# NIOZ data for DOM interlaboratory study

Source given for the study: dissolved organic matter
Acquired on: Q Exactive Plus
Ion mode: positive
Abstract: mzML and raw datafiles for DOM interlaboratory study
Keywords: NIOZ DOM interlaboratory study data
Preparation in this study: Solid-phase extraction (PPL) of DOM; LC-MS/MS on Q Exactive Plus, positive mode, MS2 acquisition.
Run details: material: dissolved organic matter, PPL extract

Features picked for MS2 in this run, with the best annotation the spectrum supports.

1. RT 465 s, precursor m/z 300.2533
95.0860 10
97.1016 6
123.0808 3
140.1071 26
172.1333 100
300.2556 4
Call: The ion is C17H34NO3+. (p = 0.95).
Peaks:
95.0860: C7H11+
97.1016: C7H13+
140.1071: C8H14NO+
172.1333: C9H18NO2+
300.2556: C17H34NO3+ precursor

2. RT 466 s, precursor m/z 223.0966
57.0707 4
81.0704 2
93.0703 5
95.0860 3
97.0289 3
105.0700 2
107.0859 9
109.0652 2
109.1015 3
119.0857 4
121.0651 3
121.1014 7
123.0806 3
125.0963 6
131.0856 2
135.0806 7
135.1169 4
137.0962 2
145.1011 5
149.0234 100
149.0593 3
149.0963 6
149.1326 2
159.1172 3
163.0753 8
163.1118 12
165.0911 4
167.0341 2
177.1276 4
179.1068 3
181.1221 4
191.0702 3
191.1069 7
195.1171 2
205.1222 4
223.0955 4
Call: The ion is C12H15O4+. (p = 1.00).
Peaks:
93.0703: C7H9+
107.0859: C8H11+
121.1014: C9H13+
125.0963: C8H13O+ (C4H2O3 lost)
135.0806: C9H11O+ (C3H4O3 lost)
135.1169: C10H15+ (C2O4 lost)
145.1011: C11H13+ (CH2O4 lost)
149.0234: C8H5O3+ (C4H10O lost)
149.0963: C10H13O+ (C2H2O3 lost)
163.0753: C10H11O2+ (C2H4O2 lost)
165.0911: C10H13O2+ (C2H2O2 lost)
223.0955: C12H15O4+ precursor

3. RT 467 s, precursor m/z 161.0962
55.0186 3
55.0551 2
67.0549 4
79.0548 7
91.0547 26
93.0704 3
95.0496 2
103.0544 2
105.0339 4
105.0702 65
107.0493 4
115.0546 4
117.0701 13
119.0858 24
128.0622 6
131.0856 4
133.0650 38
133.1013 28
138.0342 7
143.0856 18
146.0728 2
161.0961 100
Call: The ion is C11H13O+. (p = 1.00).
Peaks:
55.0186: C3H3O+
67.0549: C5H7+ (C6H6O lost)
79.0548: C6H7+ (C5H6O lost)
91.0547: C7H7+ (C4H6O lost)
93.0704: C7H9+ (C4H4O lost)
105.0339: C7H5O+ (C4H8 lost)
105.0702: C8H9+ (C3H4O lost)
107.0493: C7H7O+ (C4H6 lost)
115.0546: C9H7+ (C2H6O lost)
117.0701: C9H9+ (C2H4O lost)
119.0858: C9H11+ (C2H2O lost)
131.0856: C10H11+ (CH2O lost)
133.0650: C9H9O+ (C2H4 lost)
133.1013: C10H13+ (CO lost)
143.0856: C11H11+ (H2O lost)
161.0961: C11H13O+ precursor

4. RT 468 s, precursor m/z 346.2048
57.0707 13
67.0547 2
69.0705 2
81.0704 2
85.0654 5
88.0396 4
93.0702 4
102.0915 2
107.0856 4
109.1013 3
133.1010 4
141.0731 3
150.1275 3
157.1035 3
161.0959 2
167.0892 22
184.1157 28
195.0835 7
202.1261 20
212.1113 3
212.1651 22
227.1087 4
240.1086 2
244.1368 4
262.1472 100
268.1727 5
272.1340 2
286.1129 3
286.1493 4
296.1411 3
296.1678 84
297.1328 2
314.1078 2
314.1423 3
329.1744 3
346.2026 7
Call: Likely formula C17H31NO4S ([M+H]+, ion C17H32NO4S+). (p = 0.84).
Peaks:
57.0707: C4H9+
85.0654: C5H9O+
167.0892: C10H15S+
184.1157: C10H18NS+
202.1261: C10H20NOS+
212.1651: C12H22NO2+
262.1472: C12H24NO3S+ (C5H8O lost)
296.1678: C16H26NO2S+ (CH6O2 lost)
346.2026: C17H32NO4S+ precursor

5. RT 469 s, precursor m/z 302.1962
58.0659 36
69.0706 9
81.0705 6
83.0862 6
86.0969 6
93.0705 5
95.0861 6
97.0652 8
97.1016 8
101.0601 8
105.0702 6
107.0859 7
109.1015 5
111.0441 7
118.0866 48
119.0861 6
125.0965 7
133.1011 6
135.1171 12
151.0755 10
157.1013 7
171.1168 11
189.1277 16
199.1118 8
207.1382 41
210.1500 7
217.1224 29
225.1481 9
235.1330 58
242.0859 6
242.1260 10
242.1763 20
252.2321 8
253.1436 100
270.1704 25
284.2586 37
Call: The ion is C15H28NO5+. (p = 1.00).
Peaks:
69.0706: C5H9+
81.0705: C6H9+
83.0862: C6H11+
93.0705: C7H9+
95.0861: C7H11+
97.0652: C6H9O+
97.1016: C7H13+
101.0601: C5H9O2+
105.0702: C8H9+
107.0859: C8H11+
109.1015: C8H13+
111.0441: C6H7O2+
119.0861: C9H11+
125.0965: C8H13O+
133.1011: C10H13+
135.1171: C10H15+
151.0755: C9H11O2+
157.1013: C12H13+
171.1168: C13H15+
189.1277: C13H17O+
199.1118: C14H15O+
207.1382: C13H19O2+ (C2H9NO3 lost)
210.1500: C12H20NO2+ (C3H8O3 lost)
217.1224: C14H17O2+ (CH11NO3 lost)
235.1330: C14H19O3+ (CH9NO2 lost)
242.1763: C13H24NO3+ (C2H4O2 lost)
253.1436: C14H21O4+ (CH7NO lost)
270.1704: C14H24NO4+ (CH4O lost)

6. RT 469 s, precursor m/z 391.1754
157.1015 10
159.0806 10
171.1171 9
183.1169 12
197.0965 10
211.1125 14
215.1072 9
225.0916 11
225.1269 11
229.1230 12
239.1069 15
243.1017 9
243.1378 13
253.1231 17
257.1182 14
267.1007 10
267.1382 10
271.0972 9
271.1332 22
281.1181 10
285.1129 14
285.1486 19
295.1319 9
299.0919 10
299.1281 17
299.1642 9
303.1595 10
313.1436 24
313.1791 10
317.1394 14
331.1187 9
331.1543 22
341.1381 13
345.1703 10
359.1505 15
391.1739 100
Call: No annotation.

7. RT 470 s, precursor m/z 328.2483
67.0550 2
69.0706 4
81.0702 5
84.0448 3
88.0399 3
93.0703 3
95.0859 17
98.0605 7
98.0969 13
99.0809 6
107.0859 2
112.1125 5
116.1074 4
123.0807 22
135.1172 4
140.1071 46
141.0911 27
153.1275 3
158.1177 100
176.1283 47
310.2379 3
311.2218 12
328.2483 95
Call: C18H33NO4, [M+H]+: CC(C)CC1NC(=O)CCCCCCCC(C)OC(=O)CC1O or an isomer (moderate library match).
Peaks:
107.0859: C8H11+
112.1125: C7H14N+
116.1074: C6H14NO+
123.0807: C8H11O+
135.1172: C10H15+
140.1071: C8H14NO+
158.1177: C8H16NO2+
176.1283: C8H18NO3+
310.2379: C18H32NO3+ (H2O lost)
328.2483: C18H34NO4+ precursor

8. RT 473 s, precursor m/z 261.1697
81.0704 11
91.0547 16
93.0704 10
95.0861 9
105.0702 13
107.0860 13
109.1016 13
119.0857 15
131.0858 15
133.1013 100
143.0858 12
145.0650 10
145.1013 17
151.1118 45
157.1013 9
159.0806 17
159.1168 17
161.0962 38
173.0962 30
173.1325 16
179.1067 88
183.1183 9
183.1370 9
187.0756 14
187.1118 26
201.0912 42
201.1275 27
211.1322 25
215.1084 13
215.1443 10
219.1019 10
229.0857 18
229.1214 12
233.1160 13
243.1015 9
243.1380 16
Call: Likely formula C13H24O5 ([M+H]+, ion C13H25O5+). (p = 0.96).
Peaks:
81.0704: C6H9+
91.0547: C7H7+
93.0704: C7H9+
95.0861: C7H11+
105.0702: C8H9+
107.0860: C8H11+
109.1016: C8H13+
119.0857: C9H11+
131.0858: C10H11+
133.1013: C10H13+
143.0858: C11H11+
145.0650: C10H9O+
145.1013: C11H13+
151.1118: C10H15O+
157.1013: C12H13+
159.0806: C11H11O+
159.1168: C12H15+
161.0962: C11H13O+
173.0962: C12H13O+ (CH12O4 lost)
179.1067: C11H15O2+ (C2H10O3 lost)

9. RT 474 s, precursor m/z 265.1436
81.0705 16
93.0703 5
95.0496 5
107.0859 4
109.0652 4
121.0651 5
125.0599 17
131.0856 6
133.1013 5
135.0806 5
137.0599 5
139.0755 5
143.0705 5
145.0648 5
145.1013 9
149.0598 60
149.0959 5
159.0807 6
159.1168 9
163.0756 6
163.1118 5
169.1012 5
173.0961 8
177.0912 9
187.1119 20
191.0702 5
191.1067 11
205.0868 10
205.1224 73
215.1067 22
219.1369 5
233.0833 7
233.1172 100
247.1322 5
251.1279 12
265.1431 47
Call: The ion is C15H21O4+. (p = 1.00).
Peaks:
81.0705: C6H9+
93.0703: C7H9+
95.0496: C6H7O+
107.0859: C8H11+
109.0652: C7H9O+
121.0651: C8H9O+
125.0599: C7H9O2+
131.0856: C10H11+
133.1013: C10H13+
135.0806: C9H11O+
137.0599: C8H9O2+
139.0755: C8H11O2+
143.0705: C7H11O3+
145.0648: C10H9O+
145.1013: C11H13+
149.0598: C9H9O2+
149.0959: C10H13O+
159.0807: C11H11O+
159.1168: C12H15+
163.0756: C10H11O2+
163.1118: C11H15O+
169.1012: C13H13+ (C2H8O4 lost)
173.0961: C12H13O+ (C3H8O3 lost)
177.0912: C11H13O2+ (C4H8O2 lost)
187.1119: C13H15O+ (C2H6O3 lost)
191.0702: C11H11O3+ (C4H10O lost)
191.1067: C12H15O2+ (C3H6O2 lost)
205.0868: C12H13O3+ (C3H8O lost)
205.1224: C13H17O2+ (C2H4O2 lost)
215.1067: C14H15O2+ (CH6O2 lost)
233.1172: C14H17O3+ (CH4O lost)
251.1279: C14H19O4+ (CH2 lost)
265.1431: C15H21O4+ precursor

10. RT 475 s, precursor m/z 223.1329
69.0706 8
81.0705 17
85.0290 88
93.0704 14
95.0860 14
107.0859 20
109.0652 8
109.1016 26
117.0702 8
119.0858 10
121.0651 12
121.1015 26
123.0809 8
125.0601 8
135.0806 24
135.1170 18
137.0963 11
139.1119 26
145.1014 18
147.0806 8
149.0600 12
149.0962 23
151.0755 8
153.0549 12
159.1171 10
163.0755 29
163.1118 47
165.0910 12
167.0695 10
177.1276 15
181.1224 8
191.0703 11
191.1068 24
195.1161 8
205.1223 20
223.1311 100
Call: No annotation.

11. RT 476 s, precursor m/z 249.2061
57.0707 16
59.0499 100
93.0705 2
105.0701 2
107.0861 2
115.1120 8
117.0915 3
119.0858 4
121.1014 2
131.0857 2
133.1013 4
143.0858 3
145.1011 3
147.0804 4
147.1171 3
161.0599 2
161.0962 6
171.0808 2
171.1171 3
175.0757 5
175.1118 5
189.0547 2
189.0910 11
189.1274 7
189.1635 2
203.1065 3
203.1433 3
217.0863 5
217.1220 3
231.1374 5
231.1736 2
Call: Likely formula C13H28O4 ([M+H]+, ion C13H29O4+). (p = 0.97).
Peaks:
57.0707: C4H9+
59.0499: C3H7O+
115.1120: C7H15O+
133.1013: C10H13+

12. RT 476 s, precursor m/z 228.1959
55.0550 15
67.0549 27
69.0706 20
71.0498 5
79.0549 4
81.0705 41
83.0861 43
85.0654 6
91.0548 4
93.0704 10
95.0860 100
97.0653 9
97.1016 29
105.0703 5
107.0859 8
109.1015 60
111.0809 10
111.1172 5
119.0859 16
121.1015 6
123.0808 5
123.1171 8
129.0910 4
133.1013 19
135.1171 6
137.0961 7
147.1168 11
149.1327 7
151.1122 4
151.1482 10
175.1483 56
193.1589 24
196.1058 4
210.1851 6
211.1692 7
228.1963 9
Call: The ion is C13H26NO2+. (p = 1.00).
Peaks:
55.0550: C4H7+
67.0549: C5H7+
69.0706: C5H9+
71.0498: C4H7O+
79.0549: C6H7+
81.0705: C6H9+
83.0861: C6H11+
85.0654: C5H9O+
91.0548: C7H7+
93.0704: C7H9+
95.0860: C7H11+
97.0653: C6H9O+
97.1016: C7H13+
105.0703: C8H9+
107.0859: C8H11+
109.1015: C8H13+
111.0809: C7H11O+
111.1172: C8H15+
119.0859: C9H11+
121.1015: C9H13+
123.0808: C8H11O+
123.1171: C9H15+
133.1013: C10H13+ (C3H13NO2 lost)
135.1171: C10H15+ (C3H11NO2 lost)
147.1168: C11H15+ (C2H11NO2 lost)
149.1327: C11H17+ (C2H9NO2 lost)
151.1482: C11H19+ (C2H7NO2 lost)
175.1483: C13H19+ (2 H2O + NH3 lost)
193.1589: C13H21O+ (H2O + NH3 lost)
210.1851: C13H24NO+ (H2O lost)
211.1692: C13H23O2+ (NH3 lost)
228.1963: C13H26NO2+ precursor

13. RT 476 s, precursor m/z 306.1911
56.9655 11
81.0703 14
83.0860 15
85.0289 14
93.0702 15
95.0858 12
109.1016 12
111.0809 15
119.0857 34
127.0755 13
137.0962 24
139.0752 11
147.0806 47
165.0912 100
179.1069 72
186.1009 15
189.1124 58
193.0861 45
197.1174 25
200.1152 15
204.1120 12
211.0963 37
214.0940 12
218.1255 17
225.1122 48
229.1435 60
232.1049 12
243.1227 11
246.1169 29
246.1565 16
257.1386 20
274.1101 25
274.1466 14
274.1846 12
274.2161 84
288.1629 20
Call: Likely formula C14H24O6 ([M+NH4]+, ion C14H28NO6+). (p = 0.96).
Peaks:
81.0703: C6H9+
83.0860: C6H11+
85.0289: C4H5O2+
93.0702: C7H9+
95.0858: C7H11+
109.1016: C8H13+
111.0809: C7H11O+
119.0857: C9H11+
127.0755: C7H11O2+
137.0962: C9H13O+
139.0752: C8H11O2+
147.0806: C10H11O+
165.0912: C10H13O2+
179.1069: C11H15O2+
189.1124: C9H17O4+
193.0861: C11H13O3+
197.1174: C11H17O3+
211.0963: C11H15O4+ (C3H13NO2 lost)
225.1122: C12H17O4+ (C2H11NO2 lost)
229.1435: C12H21O4+ (C2H7NO2 lost)
243.1227: C12H19O5+ (C2H9NO lost)
257.1386: C13H21O5+ (CH7NO lost)
Structure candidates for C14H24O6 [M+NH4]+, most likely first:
trimethyl octane-1,1,8-tricarboxylate, COC(=O)CCCCCCCC(C(=O)OC)C(=O)OC, p=5%
COC(=O)CCCCCCC(=O)CC(OC)C(=O)OC (in silico), p=5%
trimethyl octane-1,2,8-tricarboxylate, COC(=O)CCCCCCC(CC(=O)OC)C(=O)OC, p=3%
not listed, p=87%

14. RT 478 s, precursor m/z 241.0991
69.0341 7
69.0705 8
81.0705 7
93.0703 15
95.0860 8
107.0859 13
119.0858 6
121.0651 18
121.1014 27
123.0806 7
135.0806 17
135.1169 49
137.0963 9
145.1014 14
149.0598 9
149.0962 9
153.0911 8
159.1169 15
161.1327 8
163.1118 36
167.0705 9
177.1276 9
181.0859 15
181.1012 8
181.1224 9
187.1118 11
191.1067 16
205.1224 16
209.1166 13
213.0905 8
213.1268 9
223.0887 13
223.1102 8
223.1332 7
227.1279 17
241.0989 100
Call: The ion is C13H18ClO2+. (p = 0.99).
Peaks:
69.0341: C4H5O+
69.0705: C5H9+
81.0705: C6H9+
93.0703: C7H9+
95.0860: C7H11+
107.0859: C8H11+
119.0858: C9H11+
121.0651: C8H9O+
121.1014: C9H13+
123.0806: C8H11O+
135.0806: C9H11O+
135.1169: C10H15+
137.0963: C9H13O+
145.1014: C11H13+ (C2H5ClO2 lost)
149.0598: C9H9O2+ (C4H9Cl lost)
149.0962: C10H13O+ (C3H5ClO lost)
153.0911: C9H13O2+ (C4H5Cl lost)
159.1169: C12H15+ (CH3ClO2 lost)
161.1327: C12H17+ (CHClO2 lost)
163.1118: C11H15O+ (C2H3ClO lost)
177.1276: C12H17O+ (CHClO lost)
181.1224: C11H17O2+ (C2HCl lost)
187.1118: C13H15O+ (H3ClO lost)
191.1067: C12H15O2+ (CH3Cl lost)
205.1224: C13H17O2+ (HCl lost)
223.0887: C13H16ClO+ (H2O lost)
241.0989: C13H18ClO2+ precursor

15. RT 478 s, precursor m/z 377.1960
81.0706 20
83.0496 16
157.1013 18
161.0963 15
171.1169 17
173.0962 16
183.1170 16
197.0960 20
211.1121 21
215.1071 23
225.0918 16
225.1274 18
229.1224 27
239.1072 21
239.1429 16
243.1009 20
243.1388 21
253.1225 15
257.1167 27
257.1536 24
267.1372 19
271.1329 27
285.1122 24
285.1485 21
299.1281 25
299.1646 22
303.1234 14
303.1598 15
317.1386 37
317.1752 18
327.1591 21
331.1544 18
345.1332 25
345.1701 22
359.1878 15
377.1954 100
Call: Likely formula C21H28O6 ([M+H]+, ion C21H29O6+). (p = 0.83).
Peaks:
81.0706: C6H9+
83.0496: C5H7O+
157.1013: C12H13+
161.0963: C11H13O+
171.1169: C13H15+
173.0962: C12H13O+
183.1170: C14H15+
197.0960: C14H13O+
211.1121: C15H15O+
215.1071: C14H15O2+
225.1274: C16H17O+
229.1224: C15H17O2+
239.1429: C17H19O+
243.1388: C16H19O2+
257.1536: C17H21O2+
271.1329: C17H19O3+
285.1485: C18H21O3+ (C3H8O3 lost)
299.1281: C18H19O4+ (C3H10O2 lost)
299.1646: C19H23O3+ (C2H6O3 lost)
303.1234: C17H19O5+ (C4H10O lost)
303.1598: C18H23O4+ (C3H6O2 lost)
317.1386: C18H21O5+ (C3H8O lost)
317.1752: C19H25O4+ (C2H4O2 lost)
327.1591: C20H23O4+ (CH6O2 lost)
331.1544: C19H23O5+ (C2H6O lost)
345.1701: C20H25O5+ (CH4O lost)
377.1954: C21H29O6+ precursor

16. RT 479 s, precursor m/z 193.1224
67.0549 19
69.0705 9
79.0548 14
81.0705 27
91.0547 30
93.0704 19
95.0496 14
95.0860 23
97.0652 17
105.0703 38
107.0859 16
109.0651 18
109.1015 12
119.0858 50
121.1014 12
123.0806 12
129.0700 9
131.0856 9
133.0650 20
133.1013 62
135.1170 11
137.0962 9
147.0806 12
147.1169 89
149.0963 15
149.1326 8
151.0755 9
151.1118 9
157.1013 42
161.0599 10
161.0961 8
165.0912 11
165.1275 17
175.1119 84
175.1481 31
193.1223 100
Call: The ion is C12H17O2+. (p = 1.00).
Peaks:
67.0549: C5H7+
69.0705: C5H9+
79.0548: C6H7+
81.0705: C6H9+
91.0547: C7H7+
93.0704: C7H9+
95.0496: C6H7O+ (C6H10O lost)
95.0860: C7H11+ (C5H6O2 lost)
97.0652: C6H9O+ (C6H8O lost)
105.0703: C8H9+ (C4H8O2 lost)
107.0859: C8H11+ (C4H6O2 lost)
109.0651: C7H9O+ (C5H8O lost)
109.1015: C8H13+ (C4H4O2 lost)
119.0858: C9H11+ (C3H6O2 lost)
121.1014: C9H13+ (C3H4O2 lost)
123.0806: C8H11O+ (C4H6O lost)
129.0700: C10H9+ (C2H8O2 lost)
131.0856: C10H11+ (C2H6O2 lost)
133.0650: C9H9O+ (C3H8O lost)
133.1013: C10H13+ (C2H4O2 lost)
135.1170: C10H15+ (C2H2O2 lost)
137.0962: C9H13O+ (C3H4O lost)
147.0806: C10H11O+ (C2H6O lost)
147.1169: C11H15+ (CH2O2 lost)
149.0963: C10H13O+ (C2H4O lost)
149.1326: C11H17+ (CO2 lost)
151.0755: C9H11O2+ (C3H6 lost)
151.1118: C10H15O+ (C2H2O lost)
157.1013: C12H13+ (2 H2O lost)
161.0961: C11H13O+ (CH4O lost)
165.0912: C10H13O2+ (C2H4 lost)
165.1275: C11H17O+ (CO lost)
175.1119: C12H15O+ (H2O lost)
193.1223: C12H17O2+ precursor

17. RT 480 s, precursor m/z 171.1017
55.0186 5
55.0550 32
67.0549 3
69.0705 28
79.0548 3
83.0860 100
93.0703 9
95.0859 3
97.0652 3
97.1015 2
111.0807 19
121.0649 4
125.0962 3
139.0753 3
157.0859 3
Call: The ion is C9H15O3+. (p = 1.00).
Peaks:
55.0186: C3H3O+
55.0550: C4H7+
69.0705: C5H9+
83.0860: C6H11+ (C3H4O3 lost)
93.0703: C7H9+ (C2H6O3 lost)
111.0807: C7H11O+ (C2H4O2 lost)

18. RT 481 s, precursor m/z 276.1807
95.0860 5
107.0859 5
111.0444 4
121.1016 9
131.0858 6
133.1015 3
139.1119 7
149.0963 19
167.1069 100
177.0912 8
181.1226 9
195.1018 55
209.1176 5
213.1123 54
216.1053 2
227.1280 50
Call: Likely formula C13H22O5 ([M+NH4]+, ion C13H26NO5+). (p = 1.00).
Peaks:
95.0860: C7H11+
107.0859: C8H11+
121.1016: C9H13+
131.0858: C10H11+
139.1119: C9H15O+
149.0963: C10H13O+
167.1069: C10H15O2+
177.0912: C11H13O2+ (C2H13NO3 lost)
181.1226: C11H17O2+ (C2H9NO3 lost)
195.1018: C11H15O3+ (C2H11NO2 lost)
209.1176: C12H17O3+ (CH9NO2 lost)
213.1123: C11H17O4+ (C2H9NO lost)
227.1280: C12H19O4+ (CH7NO lost)
Structure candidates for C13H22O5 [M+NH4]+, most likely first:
dimethyl 4-oxoundecanedioate, COC(=O)CCCCCCC(=O)CCC(=O)OC, p=43%
dimethyl 6-oxoundecanedioate, COC(=O)CCCCC(=O)CCCCC(=O)OC, p=9%
dimethyl 5-oxoundecanedioate, COC(=O)CCCCCC(=O)CCCC(=O)OC, p=6%
dimethyl 2-(4-oxobutyl)heptanedioate, COC(=O)CCCCC(CCCC=O)C(=O)OC, p=6%
not listed, p=36%
